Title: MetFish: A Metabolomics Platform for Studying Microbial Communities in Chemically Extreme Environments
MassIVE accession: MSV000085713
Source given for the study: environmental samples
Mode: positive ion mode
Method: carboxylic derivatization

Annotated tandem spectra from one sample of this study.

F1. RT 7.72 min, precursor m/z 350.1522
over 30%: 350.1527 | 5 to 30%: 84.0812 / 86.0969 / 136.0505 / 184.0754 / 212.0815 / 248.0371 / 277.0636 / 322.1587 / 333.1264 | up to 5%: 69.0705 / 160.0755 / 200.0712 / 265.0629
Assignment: Formula C17H23N3O3S ([M+H]+), rings plus double bonds: 8. No structure assigned.
Peaks:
- 69.0705 = C5H9+
- 84.0812 = C5H10N+
- 86.0969 = C5H12N+
- 136.0505 = C6H6N3O+
- 160.0755 = C10H10NO+
- 200.0712 = C12H10NO2+
- 212.0815 = C12H10N3O+
- 322.1587 = C16H24N3O2S+
- 333.1264 = C17H21N2O3S+
- 350.1527 = C17H24N3O3S+ precursor

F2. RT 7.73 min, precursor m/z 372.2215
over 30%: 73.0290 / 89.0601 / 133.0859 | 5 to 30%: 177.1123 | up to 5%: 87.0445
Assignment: Likely formula C15H30O9 ([M+NH4]+, ion C15H34NO9+). Class: Carboxylic acids and derivatives. (p = 0.98).
Peaks:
- 73.0290 = C3H5O2+
- 89.0601 = C4H9O2+
- 133.0859 = C6H13O3+
- 177.1123 = C8H17O4+
Candidates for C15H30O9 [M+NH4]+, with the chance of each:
- O=COCCOCCOCCOCCOCCOCCOCCO (in silico) 22%
- O=C(O)CCOCCOCCOCCOCCOCCOCCO 5%
- something else 73%

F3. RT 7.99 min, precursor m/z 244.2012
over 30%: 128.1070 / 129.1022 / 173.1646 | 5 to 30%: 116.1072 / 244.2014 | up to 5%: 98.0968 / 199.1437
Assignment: Level 3: related to the [M+H]+ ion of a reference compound, CC=C(C)C(=O)NCCCNCCCCNC=O, with -C (-12.0000 Da). So [M+H]+ of C12H25N3O2.
Peaks:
- 98.0968 = C6H12N+
- 116.1072 = C6H14NO+
- 128.1070 = C7H14NO+
- 129.1022 = C6H13N2O+
- 173.1646 = C9H21N2O+
- 199.1437 = C10H19N2O2+
- 244.2014 = C12H26N3O2+ precursor

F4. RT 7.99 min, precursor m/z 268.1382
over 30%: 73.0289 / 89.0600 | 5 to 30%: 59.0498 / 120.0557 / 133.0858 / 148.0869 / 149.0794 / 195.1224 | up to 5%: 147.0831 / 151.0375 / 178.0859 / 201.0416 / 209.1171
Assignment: Likely formula C10H18O7 ([M+NH4]+, ion C10H22NO7+). (p = 0.95).
Peaks:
- 59.0498 = C3H7O+
- 73.0289 = C3H5O2+
- 89.0600 = C4H9O2+
- 133.0858 = C6H13O3+
- 195.1224 = C8H19O5+
Candidates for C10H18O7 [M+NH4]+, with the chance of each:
- 2-[2-[2-(2-formyloxyethoxy)ethoxy]ethoxy]ethyl formate, O=COCCOCCOCCOCCOC=O 33%
- O=CC(=O)OCCOCCOCCOCCO (in silico) 6%
- 3-[2-[2-(2-carboxyethoxy)ethoxy]ethoxy]propanoic acid, O=C(O)CCOCCOCCOCCC(=O)O 4%
- something else 57%

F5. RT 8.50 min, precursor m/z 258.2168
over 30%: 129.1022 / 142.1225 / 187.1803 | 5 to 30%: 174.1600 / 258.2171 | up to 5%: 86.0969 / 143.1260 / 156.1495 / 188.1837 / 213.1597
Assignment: Level 3: related to the [M+H]+ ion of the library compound, CC=C(C)C(=O)NCCCNCCCCNC=O, with +H2 (+2.0157 Da). That gives C13H27N3O2 ([M+H]+). Probably two more hydrogens (a reduced form); the site is not known. The link is tentative.
Peaks:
- 129.1022 = C6H13N2O+
- 142.1225 = C8H16NO+
- 156.1495 = C8H18N3+
- 174.1600 = C8H20N3O+
- 187.1803 = C10H23N2O+
- 213.1597 = C11H21N2O2+
- 258.2171 = C13H28N3O2+ precursor

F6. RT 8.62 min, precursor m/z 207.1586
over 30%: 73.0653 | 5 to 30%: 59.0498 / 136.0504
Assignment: Likely formula C10H22O4 ([M+H]+, ion C10H23O4+). (p = 0.94).
Peaks:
- 59.0498 = C3H7O+
- 73.0653 = C4H9O+
Candidates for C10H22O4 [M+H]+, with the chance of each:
- COCC(C)OCC(C)OCC(C)O 37%
- 2-[2-(2-methoxypropoxy)propoxy]propan-1-ol, COC(C)COC(C)COC(C)CO 7%
- 1-[2-(2-methoxypropoxy)propoxy]propan-2-ol, COC(C)COC(C)COCC(C)O 5%
- something else 51%

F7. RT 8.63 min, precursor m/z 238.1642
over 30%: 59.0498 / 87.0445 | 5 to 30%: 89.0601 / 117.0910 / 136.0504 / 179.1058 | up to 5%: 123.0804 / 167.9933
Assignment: Likely formula C10H20O5 ([M+NH4]+, ion C10H24NO5+). (p = 0.99).
Peaks:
- 59.0498 = C3H7O+
- 87.0445 = C4H7O2+
- 89.0601 = C4H9O2+
- 117.0910 = C6H13O2+

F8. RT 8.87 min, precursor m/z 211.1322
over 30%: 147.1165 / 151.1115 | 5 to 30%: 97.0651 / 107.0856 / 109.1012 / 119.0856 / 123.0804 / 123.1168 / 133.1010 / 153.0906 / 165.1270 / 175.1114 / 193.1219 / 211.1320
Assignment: Likely formula C12H18O3 ([M+H]+, ion C12H19O3+). (p = 0.91).
Peaks:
- 97.0651 = C6H9O+
- 107.0856 = C8H11+
- 109.1012 = C8H13+
- 119.0856 = C9H11+
- 123.0804 = C8H11O+
- 123.1168 = C9H15+
- 133.1010 = C10H13+
- 147.1165 = C11H15+
- 151.1115 = C10H15O+
- 153.0906 = C9H13O2+
- 165.1270 = C11H17O+
- 175.1114 = C12H15O+
- 193.1219 = C12H17O2+
- 211.1320 = C12H19O3+ precursor

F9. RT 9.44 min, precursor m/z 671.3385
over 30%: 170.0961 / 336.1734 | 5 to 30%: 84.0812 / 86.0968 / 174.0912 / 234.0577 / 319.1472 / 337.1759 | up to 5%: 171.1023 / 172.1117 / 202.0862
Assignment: Composition C34H51N6O4S2+; not identified further. (p = 1.00).
Peaks:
- 84.0812 = C5H10N+
- 86.0968 = C5H12N+
- 170.0961 = C12H12N+
- 174.0912 = C11H12NO+
- 234.0577 = C10H10N4OS+•

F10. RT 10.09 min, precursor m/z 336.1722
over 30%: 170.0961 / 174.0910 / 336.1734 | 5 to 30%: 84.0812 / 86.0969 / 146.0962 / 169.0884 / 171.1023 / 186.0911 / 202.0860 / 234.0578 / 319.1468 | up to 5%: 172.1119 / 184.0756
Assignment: Composition C17H26N3O2S+; not identified further. Class: Naphthalenes. (p = 1.00).
Peaks:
- 84.0812 = C5H10N+
- 86.0969 = C5H12N+
- 146.0962 = C10H12N+
- 170.0961 = C12H12N+
- 174.0910 = C11H12NO+
- 186.0911 = C12H12NO+
- 202.0860 = C12H12NO2+
- 336.1734 = C17H26N3O2S+ precursor

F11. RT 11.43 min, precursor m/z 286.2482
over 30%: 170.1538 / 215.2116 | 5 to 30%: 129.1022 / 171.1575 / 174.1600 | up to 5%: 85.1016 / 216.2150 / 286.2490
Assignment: Composition C15H32N3O2+; not identified further. (p = 0.93).
Peaks:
- 85.1016 = C6H13+
- 129.1022 = C6H13N2O+
- 170.1538 = C10H20NO+
- 174.1600 = C8H20N3O+
- 215.2116 = C12H27N2O+
- 286.2490 = C15H32N3O2+ precursor

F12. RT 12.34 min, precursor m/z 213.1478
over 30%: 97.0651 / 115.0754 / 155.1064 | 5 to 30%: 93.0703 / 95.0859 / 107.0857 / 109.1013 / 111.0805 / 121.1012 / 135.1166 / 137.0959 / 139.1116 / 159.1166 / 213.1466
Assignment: Likely formula C12H20O3 ([M+H]+, ion C12H21O3+). (p = 0.95).
Peaks:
- 93.0703 = C7H9+
- 95.0859 = C7H11+
- 97.0651 = C6H9O+
- 107.0857 = C8H11+
- 109.1013 = C8H13+
- 111.0805 = C7H11O+
- 115.0754 = C6H11O2+
- 121.1012 = C9H13+
- 135.1166 = C10H15+
- 137.0959 = C9H13O+
- 139.1116 = C9H15O+
- 155.1064 = C9H15O2+
- 159.1166 = C12H15+
- 213.1466 = C12H21O3+ precursor

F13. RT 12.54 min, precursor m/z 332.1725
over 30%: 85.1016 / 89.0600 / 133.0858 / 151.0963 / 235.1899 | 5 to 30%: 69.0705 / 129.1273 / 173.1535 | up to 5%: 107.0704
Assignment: Likely formula C12H26O7S ([M+NH4]+, ion C12H30NO7S+). Class: Organic sulfuric acids and derivatives. (p = 0.93).
Peaks:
- 69.0705 = C5H9+
- 85.1016 = C6H13+
- 89.0600 = C4H9O2+
- 107.0704 = C4H11O3+
- 129.1273 = C8H17O+
- 133.0858 = C6H13O3+
- 151.0963 = C6H15O4+
- 173.1535 = C10H21O2+
Candidates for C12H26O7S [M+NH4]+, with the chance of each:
- 2-[2-(2-hexoxyethoxy)ethoxy]ethyl hydrogen sulfate, CCCCCCOCCOCCOCCOS(=O)(=O)O 52%
- something else 48%

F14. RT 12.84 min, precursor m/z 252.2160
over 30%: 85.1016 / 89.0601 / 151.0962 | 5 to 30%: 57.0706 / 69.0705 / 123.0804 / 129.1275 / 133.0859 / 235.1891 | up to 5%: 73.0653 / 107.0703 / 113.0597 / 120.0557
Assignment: Likely formula C12H26O4 ([M+NH4]+, ion C12H30NO4+). Class: Organooxygen compounds. (p = 0.99).
Peaks:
- 57.0706 = C4H9+
- 69.0705 = C5H9+
- 85.1016 = C6H13+
- 89.0601 = C4H9O2+
- 123.0804 = C8H11O+
- 129.1275 = C8H17O+
- 133.0859 = C6H13O3+
- 151.0962 = C6H15O4+
Candidates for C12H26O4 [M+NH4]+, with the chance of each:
- 2-[2-(2-hexoxyethoxy)ethoxy]ethanol, CCCCCCOCCOCCOCCO 43%
- 2-[2-[2-(4-methylpentoxy)ethoxy]ethoxy]ethanol, CC(C)CCCOCCOCCOCCO 16%
- something else 41%

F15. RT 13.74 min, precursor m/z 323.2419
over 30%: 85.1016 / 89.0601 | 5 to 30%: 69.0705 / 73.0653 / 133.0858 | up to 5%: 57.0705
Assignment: Composition C16H35O6+; not identified further. (p = 1.00).
Peaks:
- 57.0705 = C4H9+
- 69.0705 = C5H9+
- 73.0653 = C4H9O+
- 85.1016 = C6H13+
- 89.0601 = C4H9O2+
- 133.0858 = C6H13O3+

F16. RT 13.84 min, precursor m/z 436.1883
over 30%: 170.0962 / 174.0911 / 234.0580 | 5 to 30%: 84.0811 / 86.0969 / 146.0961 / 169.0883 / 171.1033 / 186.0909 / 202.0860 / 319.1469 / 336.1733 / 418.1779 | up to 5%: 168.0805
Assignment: Likely formula C21H29N3O5S ([M+H]+, ion C21H30N3O5S+). (p = 0.92).
Peaks:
- 84.0811 = C5H10N+
- 86.0969 = C5H12N+
- 146.0961 = C10H12N+
- 170.0962 = C12H12N+
- 174.0911 = C11H12NO+
- 186.0909 = C12H12NO+
- 202.0860 = C12H12NO2+
- 234.0580 = C12H12NO2S+
Candidates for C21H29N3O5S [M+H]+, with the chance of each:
- CN(C)c1cccc2c(S(=O)(=O)NCCCCCNC(=O)CCC(=O)O)cccc12 (in silico) 22%
- something else 78%

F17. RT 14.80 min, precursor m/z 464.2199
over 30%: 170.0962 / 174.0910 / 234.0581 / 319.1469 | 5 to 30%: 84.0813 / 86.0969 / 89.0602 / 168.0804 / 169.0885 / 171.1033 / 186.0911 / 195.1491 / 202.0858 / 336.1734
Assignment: Likely formula C23H33N3O5S ([M+H]+, ion C23H34N3O5S+). (p = 0.98).
Peaks:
- 84.0813 = C5H10N+
- 86.0969 = C5H12N+
- 169.0885 = C12H11N+•
- 170.0962 = C12H12N+
- 174.0910 = C11H12NO+
- 186.0911 = C12H12NO+
- 195.1491 = C11H19N2O+
- 202.0858 = C12H12NO2+
- 234.0581 = C12H12NO2S+
- 336.1734 = C22H24O3+•
Candidates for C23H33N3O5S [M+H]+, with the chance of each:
- CN(C)c1cccc2c(S(=O)(=O)NCCCCCNC(=O)CCCCC(=O)O)cccc12 (in silico) 15%
- something else 85%

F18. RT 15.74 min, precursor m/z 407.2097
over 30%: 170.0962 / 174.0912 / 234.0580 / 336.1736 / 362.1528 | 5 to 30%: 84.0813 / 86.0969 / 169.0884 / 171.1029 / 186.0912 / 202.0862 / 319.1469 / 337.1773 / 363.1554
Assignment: Likely formula C20H30N4O3S ([M+H]+, ion C20H31N4O3S+). (p = 0.95).
Peaks:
- 84.0813 = C5H10N+
- 86.0969 = C5H12N+
- 170.0962 = C12H12N+
- 171.1029 = C9H15O3+
- 174.0912 = C11H12NO+
- 186.0912 = C12H12NO+
- 202.0862 = C12H12NO2+
- 234.0580 = C12H12NO2S+
- 336.1736 = C17H26N3O2S+
Candidates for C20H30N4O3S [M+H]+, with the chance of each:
- CCNC(=O)NCCCCCNS(=O)(=O)c1cccc2c(N(C)C)cccc12 (in silico) 21%
- something else 79%

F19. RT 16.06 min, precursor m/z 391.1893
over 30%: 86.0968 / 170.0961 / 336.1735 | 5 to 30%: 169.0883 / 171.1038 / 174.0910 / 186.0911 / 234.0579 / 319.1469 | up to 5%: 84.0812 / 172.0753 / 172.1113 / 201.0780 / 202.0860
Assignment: Not annotated.

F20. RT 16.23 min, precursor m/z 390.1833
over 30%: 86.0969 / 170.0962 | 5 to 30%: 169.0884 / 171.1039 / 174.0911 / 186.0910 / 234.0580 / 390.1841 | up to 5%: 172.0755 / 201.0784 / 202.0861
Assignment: Likely formula C20H27N3O3S ([M+H]+, ion C20H28N3O3S+). Class: Naphthalenes. (p = 0.98).
Peaks:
- 86.0969 = C5H12N+
- 169.0884 = C12H11N+•
- 170.0962 = C12H12N+
- 171.1039 = C12H13N+•
- 174.0911 = C11H12NO+
- 186.0910 = C12H12NO+
- 234.0580 = C12H12NO2S+
- 390.1841 = C20H28N3O3S+ precursor
Candidates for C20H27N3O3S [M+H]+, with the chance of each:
- C=CC(=O)NCCCCCNS(=O)(=O)c1cccc2c(N(C)C)cccc12 (in silico) 21%
- something else 79%

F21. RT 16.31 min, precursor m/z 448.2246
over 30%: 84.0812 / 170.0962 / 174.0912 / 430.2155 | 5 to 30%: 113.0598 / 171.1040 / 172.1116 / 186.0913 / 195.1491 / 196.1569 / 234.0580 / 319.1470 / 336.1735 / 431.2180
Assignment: Likely formula C23H33N3O4S ([M+H]+, ion C23H34N3O4S+). (p = 0.99).
Peaks:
- 84.0812 = C5H10N+
- 113.0598 = C6H9O2+
- 170.0962 = C12H12N+
- 171.1040 = C12H13N+•
- 172.1116 = C12H14N+
- 174.0912 = C11H12NO+
- 186.0913 = C12H12NO+
- 195.1491 = C11H19N2O+
- 234.0580 = C12H12NO2S+
- 336.1735 = C22H24O3+•
- 430.2155 = C23H32N3O3S+
Candidates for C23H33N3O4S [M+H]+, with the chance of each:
- CC(=O)CCCC(=O)NCCCCCNS(=O)(=O)c1cccc2c(N(C)C)cccc12 (in silico) 21%
- something else 79%

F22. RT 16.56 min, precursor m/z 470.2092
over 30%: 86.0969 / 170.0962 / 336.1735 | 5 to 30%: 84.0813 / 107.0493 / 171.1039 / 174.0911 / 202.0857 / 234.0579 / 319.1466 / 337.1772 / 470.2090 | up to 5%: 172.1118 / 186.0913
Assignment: Likely formula C25H31N3O4S ([M+H]+, ion C25H32N3O4S+). (p = 0.98).
Peaks:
- 84.0813 = C5H10N+
- 86.0969 = C5H12N+
- 107.0493 = C7H7O+
- 170.0962 = C12H12N+
- 171.1039 = C12H13N+•
- 172.1118 = C12H14N+
- 174.0911 = C11H12NO+
- 186.0913 = C12H12NO+
- 202.0857 = C12H12NO2+
- 234.0579 = C12H12NO2S+
- 336.1735 = C22H24O3+•
- 470.2090 = C25H32N3O4S+ precursor
Candidates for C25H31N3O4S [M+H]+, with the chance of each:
- CN(C)c1cccc2c(S(=O)(=O)NCCCCCNC(=O)Cc3ccc(O)cc3)cccc12 (in silico) 20%
- something else 80%

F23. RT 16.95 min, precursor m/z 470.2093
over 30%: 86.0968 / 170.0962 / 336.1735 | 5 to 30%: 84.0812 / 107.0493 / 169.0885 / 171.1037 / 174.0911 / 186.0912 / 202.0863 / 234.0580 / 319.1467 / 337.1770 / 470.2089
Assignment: Likely formula C25H31N3O4S ([M+H]+, ion C25H32N3O4S+). (p = 0.98).
Peaks:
- 84.0812 = C5H10N+
- 86.0968 = C5H12N+
- 107.0493 = C7H7O+
- 170.0962 = C12H12N+
- 171.1037 = C12H13N+•
- 174.0911 = C11H12NO+
- 186.0912 = C12H12NO+
- 202.0863 = C12H12NO2+
- 234.0580 = C12H12NO2S+
- 336.1735 = C22H24O3+•
- 470.2089 = C25H32N3O4S+ precursor
Candidates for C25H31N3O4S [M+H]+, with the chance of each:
- CN(C)c1cccc2c(S(=O)(=O)NCCCCCNC(=O)Cc3ccc(O)cc3)cccc12 (in silico) 20%
- something else 80%

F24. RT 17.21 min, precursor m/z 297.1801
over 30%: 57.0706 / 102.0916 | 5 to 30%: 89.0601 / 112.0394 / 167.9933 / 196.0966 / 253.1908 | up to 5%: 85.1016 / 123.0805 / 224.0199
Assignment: Composition C15H25N2O4+; not identified further. (p = 0.90).
Peaks:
- 57.0706 = C4H9+
- 102.0916 = C5H12NO+
- 112.0394 = C5H6NO2+
- 196.0966 = C10H14NO3+
- 253.1908 = C14H25N2O2+

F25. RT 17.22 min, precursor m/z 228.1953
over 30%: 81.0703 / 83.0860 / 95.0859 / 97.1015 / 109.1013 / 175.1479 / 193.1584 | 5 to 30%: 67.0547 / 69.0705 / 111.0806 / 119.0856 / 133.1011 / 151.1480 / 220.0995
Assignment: Composition C13H26NO2+; not identified further. (p = 1.00).
Peaks:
- 67.0547 = C5H7+
- 69.0705 = C5H9+
- 81.0703 = C6H9+
- 83.0860 = C6H11+
- 95.0859 = C7H11+
- 97.1015 = C7H13+
- 109.1013 = C8H13+
- 111.0806 = C7H11O+
- 119.0856 = C9H11+
- 133.1011 = C10H13+
- 151.1480 = C11H19+
- 175.1479 = C13H19+
- 193.1584 = C13H21O+

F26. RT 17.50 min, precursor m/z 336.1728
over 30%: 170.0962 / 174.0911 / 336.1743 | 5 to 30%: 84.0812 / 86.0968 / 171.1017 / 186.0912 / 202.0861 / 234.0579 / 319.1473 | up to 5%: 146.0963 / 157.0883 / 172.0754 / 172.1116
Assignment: Composition C17H26N3O2S+; not identified further. (p = 1.00).
Peaks:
- 84.0812 = C5H10N+
- 86.0968 = C5H12N+
- 146.0963 = C10H12N+
- 170.0962 = C12H12N+
- 172.0754 = C11H10NO+
- 174.0911 = C11H12NO+
- 186.0912 = C12H12NO+
- 202.0861 = C12H12NO2+
- 234.0579 = C12H12NO2S+
- 319.1473 = C17H23N2O2S+
- 336.1743 = C17H26N3O2S+ precursor

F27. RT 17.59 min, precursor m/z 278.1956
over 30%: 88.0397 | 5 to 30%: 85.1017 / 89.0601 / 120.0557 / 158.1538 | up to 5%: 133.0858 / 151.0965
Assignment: Likely formula C13H27NO5 ([M+H]+, ion C13H28NO5+). (p = 0.92).
Peaks:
- 85.1017 = C6H13+
- 88.0397 = C3H6NO2+
- 89.0601 = C4H9O2+
- 133.0858 = C6H13O3+
- 158.1538 = C9H20NO+
Candidates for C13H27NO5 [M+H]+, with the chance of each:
- CCCCCCOCCOCCOCCOC(N)=O (in silico) 20%
- something else 80%

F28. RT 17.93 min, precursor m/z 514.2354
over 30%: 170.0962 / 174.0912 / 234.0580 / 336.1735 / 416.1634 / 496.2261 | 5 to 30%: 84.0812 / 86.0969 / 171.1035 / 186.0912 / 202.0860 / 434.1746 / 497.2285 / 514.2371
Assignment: Likely formula C27H35N3O5S ([M+H]+, ion C27H36N3O5S+). (p = 0.94).
Peaks:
- 84.0812 = C5H10N+
- 86.0969 = C5H12N+
- 170.0962 = C12H12N+
- 174.0912 = C11H12NO+
- 186.0912 = C12H12NO+
- 202.0860 = C12H12NO2+
- 234.0580 = C12H12NO2S+
- 336.1735 = C22H24O3+•
- 416.1634 = C21H26N3O4S+
- 434.1746 = C21H28N3O5S+
- 496.2261 = C27H34N3O4S+
- 514.2371 = C27H36N3O5S+ precursor

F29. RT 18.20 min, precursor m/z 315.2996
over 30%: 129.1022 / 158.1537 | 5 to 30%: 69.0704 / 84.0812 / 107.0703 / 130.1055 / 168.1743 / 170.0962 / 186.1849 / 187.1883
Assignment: Composition C18H39N2O2+; not identified further. (p = 0.99).
Peaks:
- 69.0704 = C5H9+
- 84.0812 = C5H10N+
- 129.1022 = C6H13N2O+
- 158.1537 = C9H20NO+
- 168.1743 = C11H22N+
- 186.1849 = C11H24NO+

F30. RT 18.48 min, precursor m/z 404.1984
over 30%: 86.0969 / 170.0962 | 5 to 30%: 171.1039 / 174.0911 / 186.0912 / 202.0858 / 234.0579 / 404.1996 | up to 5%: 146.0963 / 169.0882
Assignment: Likely formula C21H29N3O3S ([M+H]+, ion C21H30N3O3S+). (p = 0.94).
Peaks:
- 86.0969 = C5H12N+
- 170.0962 = C12H12N+
- 171.1039 = C12H13N+•
- 174.0911 = C11H12NO+
- 186.0912 = C12H12NO+
- 202.0858 = C12H12NO2+
- 234.0579 = C12H12NO2S+
- 404.1996 = C21H30N3O3S+ precursor
Candidates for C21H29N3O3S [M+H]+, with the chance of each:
- CN(C)c1cccc2c(S(=O)(=O)NCCCCCNC(=O)C3CC3)cccc12 (in silico) 15%
- something else 85%

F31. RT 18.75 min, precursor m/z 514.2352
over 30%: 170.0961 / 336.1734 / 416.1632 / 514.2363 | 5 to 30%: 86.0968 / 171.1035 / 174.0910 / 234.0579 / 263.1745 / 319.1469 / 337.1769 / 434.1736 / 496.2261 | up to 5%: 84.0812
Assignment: Likely formula C27H35N3O5S ([M+H]+, ion C27H36N3O5S+). Class: Naphthalenes. (p = 0.94).
Peaks:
- 84.0812 = C5H10N+
- 86.0968 = C5H12N+
- 170.0961 = C12H12N+
- 174.0910 = C11H12NO+
- 234.0579 = C12H12NO2S+
- 336.1734 = C22H24O3+•
- 496.2261 = C27H34N3O4S+
- 514.2363 = C27H36N3O5S+ precursor

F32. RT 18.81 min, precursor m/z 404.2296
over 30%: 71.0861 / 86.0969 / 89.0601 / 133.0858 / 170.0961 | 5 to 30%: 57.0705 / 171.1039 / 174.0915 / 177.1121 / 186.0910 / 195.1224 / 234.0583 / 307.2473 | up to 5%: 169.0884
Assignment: Composition C16H38NO8S+; not identified further. (p = 0.91).
Peaks:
- 57.0705 = C4H9+
- 71.0861 = C5H11+
- 89.0601 = C4H9O2+
- 133.0858 = C6H13O3+
- 170.0961 = C12H12N+
- 174.0915 = C11H12NO+
- 177.1121 = C8H17O4+
- 186.0910 = C12H12NO+
- 195.1224 = C8H19O5+

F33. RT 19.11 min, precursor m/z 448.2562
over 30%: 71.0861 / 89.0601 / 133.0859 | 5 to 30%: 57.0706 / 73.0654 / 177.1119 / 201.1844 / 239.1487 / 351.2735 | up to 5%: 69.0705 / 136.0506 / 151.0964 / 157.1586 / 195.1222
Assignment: Likely formula C18H38O9S ([M+NH4]+, ion C18H42NO9S+). Class: Organic sulfuric acids and derivatives. (p = 0.93).
Peaks:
- 57.0706 = C4H9+
- 69.0705 = C5H9+
- 71.0861 = C5H11+
- 73.0654 = C4H9O+
- 89.0601 = C4H9O2+
- 133.0859 = C6H13O3+
- 157.1586 = C10H21O+
- 177.1119 = C8H17O4+
- 201.1844 = C12H25O2+
- 239.1487 = C10H23O6+
Candidates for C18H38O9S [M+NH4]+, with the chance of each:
- CCCCCCCCOCCOCCOCCOCCOCCOS(=O)(=O)O 53%
- something else 47%
